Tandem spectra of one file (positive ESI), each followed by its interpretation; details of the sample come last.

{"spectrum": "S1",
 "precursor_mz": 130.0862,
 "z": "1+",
 "peakList": [[88.0394, 100, "C3H6NO2+ loss of C3H6"], [71.0129, 81, "C3H3O2+ loss of C3H9N"], [84.0810, 12, "C5H10N+ loss of CH2O2"], [74.0965, 8, "C4H12N+ loss of C2O2"], [57.0702, 7, "C4H9+ loss of C2H3NO2"], [130.0862, 6, "C6H12NO2+ (precursor)"], [85.0397, 3]]}
Interpretation: Likely formula C6H11NO2 ([M+H]+, ion C6H12NO2+). Retention time: 27.8 min. CE 53.
Candidates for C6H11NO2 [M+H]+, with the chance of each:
  CC(C)NC(=O)C=CO (in silico), p=9%
  3-propoxyprop-2-enamide, CCCOC=CC(N)=O, p=3%
  3-hydroxy-N-propylprop-2-enamide, CCCNC(=O)C=CO, p=3%
  not listed, p=85%

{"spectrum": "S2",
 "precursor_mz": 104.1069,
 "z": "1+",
 "peakList": [[58.0655, 100, "C3H8N+ loss of C2H6O"], [104.1072, 28, "C5H14NO+ (precursor)"], [60.0811, 9, "C3H10N+ loss of C2H4O"]]}
Interpretation: Composition C5H14NO+; not identified further. Retention time: 27.4 min. CE 53.

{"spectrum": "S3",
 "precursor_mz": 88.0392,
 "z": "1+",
 "peakList": [[71.0129, 100, "C3H3O2+ loss of NH3"], [70.0653, 39], [88.0394, 20, "C3H6NO2+ (precursor)"]]}
Interpretation: Composition C3H6NO2+; not identified further. Retention time: 27.2 min. CE 53.

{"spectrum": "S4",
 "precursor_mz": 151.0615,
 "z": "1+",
 "peakList": [[151.0616, 100, "C6H7N4O+ (precursor)"], [110.0351, 14, "C4H4N3O+ loss of C2H3N"], [55.0295, 8, "C2H3N2+ loss of C4H4N2O"], [133.0508, 7, "C6H5N4+ loss of H2O"], [82.0400, 6, "C3H4N3+ loss of C3H3NO"], [94.0401, 5, "C4H4N3+ loss of C2H3NO"], [67.0294, 4, "C3H3N2+ loss of C3H4N2O"], [69.0450, 4, "C3H5N2+ loss of C3H2N2O"], [124.0505, 4, "C5H6N3O+ loss of HCN"], [106.0401, 3, "C5H4N3+ loss of CH3NO"], [87.0041, 3], [108.0559, 3, "C5H6N3+ loss of HNCO"], [79.0290, 2, "C4H3N2+ loss of C2H4N2O"], [81.0448, 2, "C4H5N2+ loss of C2H2N2O"], [112.0509, 2, "C4H6N3O+ loss of C2HN"], [72.9368, 2], [96.0558, 1, "C4H6N3+ loss of C2HNO"], [54.0342, 1, "C3H4N+ loss of C3H3N3O"], [96.0096, 1], [89.1027, 1], [78.8994, 1]]}
Interpretation: Composition C6H7N4O+; not identified further. Retention time: 27.6 min. CE 53.

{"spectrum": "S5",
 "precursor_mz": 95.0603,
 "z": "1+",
 "peakList": [[54.0343, 100, "C3H4N+ loss of C2H3N"]]}
Interpretation: Composition C5H7N2+; not identified further. Retention time: 27.4 min. CE 53.

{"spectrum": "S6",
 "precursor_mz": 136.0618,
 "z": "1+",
 "peakList": [[136.0620, 100, "C5H6N5+ (precursor)"], [119.0353, 22, "C5H3N4+ loss of NH3"], [92.0242, 11, "C4H2N3+ loss of CH4N2"], [57.0707, 5], [71.1044, 5], [67.0289, 5, "C3H3N2+ loss of C2H3N3"], [74.0276, 4]]}
Interpretation: Composition C5H6N5+; not identified further. Retention time: 27.5 min. CE 53.

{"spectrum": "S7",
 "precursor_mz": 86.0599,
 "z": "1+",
 "peakList": [[86.0602, 100, "C4H8NO+ (precursor)"], [58.0656, 37, "C3H8N+ loss of CO"], [68.0320, 6], [64.9967, 6]]}
Interpretation: Composition C4H8NO+; not identified further. Retention time: 27.9 min. CE 53.
Candidates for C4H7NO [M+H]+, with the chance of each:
  1,3-dimethylaziridin-2-one, CC1C(=O)N1C, p=15%
  3-ethylaziridin-2-one, CCC1NC1=O, p=3%
  not listed, p=82%

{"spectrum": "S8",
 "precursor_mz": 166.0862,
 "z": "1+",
 "peakList": [[120.0810, 100, "C8H10N+ phenylalanine immonium"], [103.0545, 32, "C8H7+ loss of CH5NO2"], [93.0699, 9, "C7H9+ loss of C2H3NO2"], [95.0491, 7, "C6H7O+ loss of C3H5NO"], [166.0860, 6, "C9H12NO2+ (precursor)"], [131.0493, 6, "C9H7O+ loss of H2O + NH3"], [92.0016, 5]]}
Interpretation: Best structure, with high confidence: Phenylalanine, NC(Cc1ccccc1)C(=O)O (C9H11NO2, [M+H]+). Retention time: 27.9 min. CE 53.
Candidates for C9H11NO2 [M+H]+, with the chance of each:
  Phenylalanine, NC(Cc1ccccc1)C(=O)O, p=95%
  not listed, p=5%

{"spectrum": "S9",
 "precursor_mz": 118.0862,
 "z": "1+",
 "peakList": [[52.0186, 100, "C3H2N+ loss of C2H10O2"], [79.0294, 67], [74.0603, 65, "C3H8NO+ loss of C2H4O"], [56.0500, 40, "C3H6N+ loss of C2H6O2"], [103.0544, 30], [58.0655, 26, "C3H8N+ loss of C2H4O2"], [99.8768, 16], [60.0794, 16], [102.0552, 16, "C4H8NO2+ loss of CH4"], [110.9184, 14], [52.0758, 13]]}
Interpretation: Composition C5H12NO2+; not identified further. Retention time: 27.6 min. CE 53.

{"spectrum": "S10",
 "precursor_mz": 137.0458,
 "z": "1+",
 "peakList": [[137.0460, 100, "C5H5N4O+ (precursor)"], [119.0352, 18, "C5H3N4+ loss of H2O"], [110.0351, 15, "C4H4N3O+ loss of HCN"], [94.0399, 8, "C4H4N3+ loss of HNCO"], [90.0947, 7], [55.0294, 6, "C2H3N2+ loss of C3H2N2O"], [82.0398, 5, "C3H4N3+ loss of C2HNO"], [96.0440, 3], [75.9231, 2]]}
Interpretation: Hypoxanthine, C5H4N4O, [M+H]+, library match (level 2). SMILES O=c1[nH]cnc2[nH]cnc12 Regioisomers cannot be ruled out by MS2. Retention time: 27.2 min. CE 53.

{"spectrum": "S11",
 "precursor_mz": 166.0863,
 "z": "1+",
 "peakList": [[120.0809, 100, "C8H10N+ loss of CH2O2"], [103.0545, 40, "C8H7+ loss of CH5NO2"], [95.0492, 13, "C6H7O+ loss of C3H5NO"], [91.0541, 12, "C7H7+ loss of C2H5NO2"], [79.0539, 7, "C6H7+ loss of C3H5NO2"], [92.0008, 7], [78.0673, 7], [133.9027, 6], [144.9253, 6], [60.0763, 6], [58.8936, 5], [133.8881, 5], [145.1448, 5]]}
Interpretation: Formula C9H11NO2, ion [M+H]+. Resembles Phenylalanine (NC(Cc1ccccc1)C(=O)O) but not peak for peak; possibly an isomer. Retention time: 27.5 min. CE 53.

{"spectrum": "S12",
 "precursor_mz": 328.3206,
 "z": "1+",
 "peakList": [[328.3211, 100, "C20H42NO2+ (precursor)"], [72.0809, 99, "C4H10N+"], [283.2634, 23, "C18H35O2+ loss of C2H7N"], [90.0916, 20, "C4H12NO+"], [57.0701, 11, "C4H9+"], [70.0654, 9, "C4H8N+"], [252.7599, 7], [131.8319, 7], [265.2706, 6], [104.1433, 6]]}
Interpretation: Likely formula C20H41NO2 ([M+H]+, ion C20H42NO2+). Retention time: 27.7 min. CE 53.
Candidates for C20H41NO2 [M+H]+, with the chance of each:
  2-(dimethylamino)ethyl hexadecanoate, CCCCCCCCCCCCCCCC(=O)OCCN(C)C, p=16%
  1-(dimethylamino)ethyl hexadecanoate, CCCCCCCCCCCCCCCC(=O)OC(C)N(C)C, p=9%
  not listed, p=75%

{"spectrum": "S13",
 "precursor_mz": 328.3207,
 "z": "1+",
 "peakList": [[328.3208, 100, "C20H42NO2+ (precursor)"], [72.0809, 73, "C4H10N+"], [283.2624, 18], [90.0915, 17, "C4H12NO+"], [57.0701, 12, "C4H9+"], [70.0654, 10, "C4H8N+"], [71.0860, 7, "C5H11+"], [319.7582, 6], [148.1661, 6], [94.0738, 6], [242.2683, 6], [76.0267, 5]]}
Interpretation: Likely formula C20H41NO2 ([M+H]+, ion C20H42NO2+). Retention time: 27.3 min. CE 53.
Candidates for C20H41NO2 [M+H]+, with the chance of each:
  2-(dimethylamino)ethyl hexadecanoate, CCCCCCCCCCCCCCCC(=O)OCCN(C)C, p=16%
  1-(dimethylamino)ethyl hexadecanoate, CCCCCCCCCCCCCCCC(=O)OC(C)N(C)C, p=9%
  not listed, p=75%

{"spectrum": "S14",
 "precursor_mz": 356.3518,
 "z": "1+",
 "peakList": [[72.0808, 100, "C4H10N+"], [356.3525, 99, "C22H46NO2+ (precursor)"], [70.0652, 20, "C4H8N+"], [90.0916, 20, "C4H12NO+"], [57.0702, 13, "C4H9+"], [154.0509, 12], [125.9012, 11], [204.1927, 9]]}
Interpretation: Likely formula C22H45NO2 ([M+H]+, ion C22H46NO2+). Class: Fatty Acyls. Retention time: 27.4 min. CE 53.
Candidates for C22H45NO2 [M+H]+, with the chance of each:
  2-(dimethylamino)ethyl octadecanoate, CCCCCCCCCCCCCCCCCC(=O)OCCN(C)C, p=28%
  1-(dimethylamino)ethyl octadecanoate, CCCCCCCCCCCCCCCCCC(=O)OC(C)N(C)C, p=4%
  not listed, p=68%

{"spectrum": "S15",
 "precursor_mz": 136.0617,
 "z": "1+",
 "peakList": [[136.0620, 100, "C5H6N5+ (precursor)"], [119.0358, 22, "C5H3N4+ loss of NH3"], [124.9946, 5], [76.0279, 4]]}
Interpretation: Composition C5H6N5+; not identified further. Retention time: 27.8 min. CE 53.

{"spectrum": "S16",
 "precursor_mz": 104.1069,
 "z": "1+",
 "peakList": [[58.0655, 100, "C3H8N+ loss of C2H6O"], [104.1070, 33, "C5H14NO+ (precursor)"], [60.0812, 11, "C3H10N+ loss of C2H4O"], [87.0442, 5]]}
Interpretation: Composition C5H14NO+; not identified further. Retention time: 27.7 min. CE 53.

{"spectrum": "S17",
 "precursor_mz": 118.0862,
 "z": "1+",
 "peakList": [[52.0187, 100, "C3H2N+ loss of C2H10O2"], [79.0291, 59], [74.0602, 57, "C3H8NO+ loss of C2H4O"], [56.0499, 51, "C3H6N+ loss of C2H6O2"], [58.0655, 20, "C3H8N+ loss of C2H4O2"], [102.0709, 19], [103.0541, 18]]}
Interpretation: Composition C5H12NO2+; not identified further. Retention time: 27.3 min. CE 53.

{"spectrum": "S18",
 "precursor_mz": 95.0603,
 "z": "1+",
 "peakList": [[54.0343, 100, "C3H4N+ loss of C2H3N"]]}
Interpretation: Composition C5H7N2+; not identified further. Retention time: 27.8 min. CE 53.

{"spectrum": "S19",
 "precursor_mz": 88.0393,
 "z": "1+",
 "peakList": [[71.0129, 100, "C3H3O2+ loss of NH3"], [70.0654, 41], [88.0393, 28, "C3H6NO2+ (precursor)"], [52.9315, 4], [57.0812, 4]]}
Interpretation: Composition C3H6NO2+; not identified further. Retention time: 27.6 min. CE 53.

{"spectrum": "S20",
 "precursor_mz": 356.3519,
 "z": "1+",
 "peakList": [[356.3529, 100, "C22H46NO2+ (precursor)"], [72.0808, 92, "C4H10N+"], [90.0912, 24, "C4H12NO+"], [311.2930, 14], [57.0703, 14, "C4H9+"], [187.0993, 9], [96.0058, 8], [57.0576, 8], [59.0300, 7]]}
Interpretation: Likely formula C22H45NO2 ([M+H]+, ion C22H46NO2+). Retention time: 27.7 min. CE 53.
Candidates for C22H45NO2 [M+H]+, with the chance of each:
  2-(dimethylamino)ethyl octadecanoate, CCCCCCCCCCCCCCCCCC(=O)OCCN(C)C, p=28%
  1-(dimethylamino)ethyl octadecanoate, CCCCCCCCCCCCCCCCCC(=O)OC(C)N(C)C, p=4%
  not listed, p=68%

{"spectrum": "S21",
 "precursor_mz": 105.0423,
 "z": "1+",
 "peakList": [[64.0161, 100, "C2H3NNa+ loss of C2H3N"], [59.0688, 14], [58.0655, 9], [91.0118, 9]]}
Interpretation: Composition C4H6N2Na+; not identified further. Another ion of the same compound would help confirm this. Retention time: 27.3 min. CE 53.

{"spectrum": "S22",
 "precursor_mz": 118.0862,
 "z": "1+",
 "peakList": [[52.0186, 100, "C3H2N+ loss of C2H10O2"], [79.0294, 69], [74.0603, 66, "C3H8NO+ loss of C2H4O"], [56.0499, 64, "C3H6N+ loss of C2H6O2"], [102.0713, 23], [92.0026, 19], [102.0590, 15], [81.0715, 14]]}
Interpretation: Composition C5H12NO2+; not identified further. Retention time: 28.0 min. CE 53.

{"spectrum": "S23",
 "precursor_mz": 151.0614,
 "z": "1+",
 "peakList": [[151.0616, 100, "C6H7N4O+ (precursor)"], [110.0351, 12, "C4H4N3O+ loss of C2H3N"], [82.0400, 6, "C3H4N3+ loss of C3H3NO"], [55.0294, 6, "C2H3N2+ loss of C4H4N2O"], [133.0509, 5, "C6H5N4+ loss of H2O"], [69.0447, 4, "C3H5N2+ loss of C3H2N2O"], [124.0505, 4, "C5H6N3O+ loss of HCN"], [79.0291, 4, "C4H3N2+ loss of C2H4N2O"], [94.0402, 3, "C4H4N3+ loss of C2H3NO"], [106.0402, 3, "C5H4N3+ loss of CH3NO"], [67.0292, 3, "C3H3N2+ loss of C3H4N2O"], [113.9636, 3], [87.0040, 3], [110.0199, 2], [96.0561, 2, "C4H6N3+ loss of C2HNO"], [108.0555, 2, "C5H6N3+ loss of HNCO"], [81.0445, 2, "C4H5N2+ loss of C2H2N2O"], [72.9372, 1], [112.0501, 1, "C4H6N3O+ loss of C2HN"]]}
Interpretation: Composition C6H7N4O+; not identified further. Class: Imidazopyrimidines. Retention time: 28.0 min. CE 53.

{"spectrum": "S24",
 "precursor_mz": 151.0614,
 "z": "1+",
 "peakList": [[151.0616, 100, "C6H7N4O+ (precursor)"], [110.0351, 12, "C4H4N3O+ loss of C2H3N"], [133.0508, 6, "C6H5N4+ loss of H2O"], [55.0294, 5, "C2H3N2+ loss of C4H4N2O"], [106.0403, 4, "C5H4N3+ loss of CH3NO"], [94.0400, 4, "C4H4N3+ loss of C2H3NO"], [87.0041, 4], [81.0449, 4, "C4H5N2+ loss of C2H2N2O"], [82.0400, 3, "C3H4N3+ loss of C3H3NO"], [110.0201, 3], [69.0448, 3, "C3H5N2+ loss of C3H2N2O"], [124.0505, 3, "C5H6N3O+ loss of HCN"], [113.9640, 2], [79.0292, 2, "C4H3N2+ loss of C2H4N2O"], [92.0041, 2], [118.9545, 2], [90.9478, 2], [108.0560, 2, "C5H6N3+ loss of HNCO"], [67.0294, 1, "C3H3N2+ loss of C3H4N2O"]]}
Interpretation: Composition C6H7N4O+; not identified further. Retention time: 27.2 min. CE 53.

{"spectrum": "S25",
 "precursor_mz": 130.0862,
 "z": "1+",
 "peakList": [[88.0394, 100, "C3H6NO2+ loss of C3H6"], [71.0129, 76, "C3H3O2+ loss of C3H9N"], [84.0808, 12, "C5H10N+ loss of CH2O2"], [57.0702, 8, "C4H9+ loss of C2H3NO2"], [74.0963, 7, "C4H12N+ loss of C2O2"], [85.0398, 6], [70.0287, 4], [130.0859, 3, "C6H12NO2+ (precursor)"]]}
Interpretation: Likely formula C6H11NO2 ([M+H]+, ion C6H12NO2+). Retention time: 27.4 min. CE 53.
Candidates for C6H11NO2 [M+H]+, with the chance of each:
  CC(C)NC(=O)C=CO (in silico), p=9%
  3-propoxyprop-2-enamide, CCCOC=CC(N)=O, p=3%
  3-hydroxy-N-propylprop-2-enamide, CCCNC(=O)C=CO, p=3%
  not listed, p=85%

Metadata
Instrument: Thermo Q Exactive Orbitrap
Sample metadata: run type: blank
Title: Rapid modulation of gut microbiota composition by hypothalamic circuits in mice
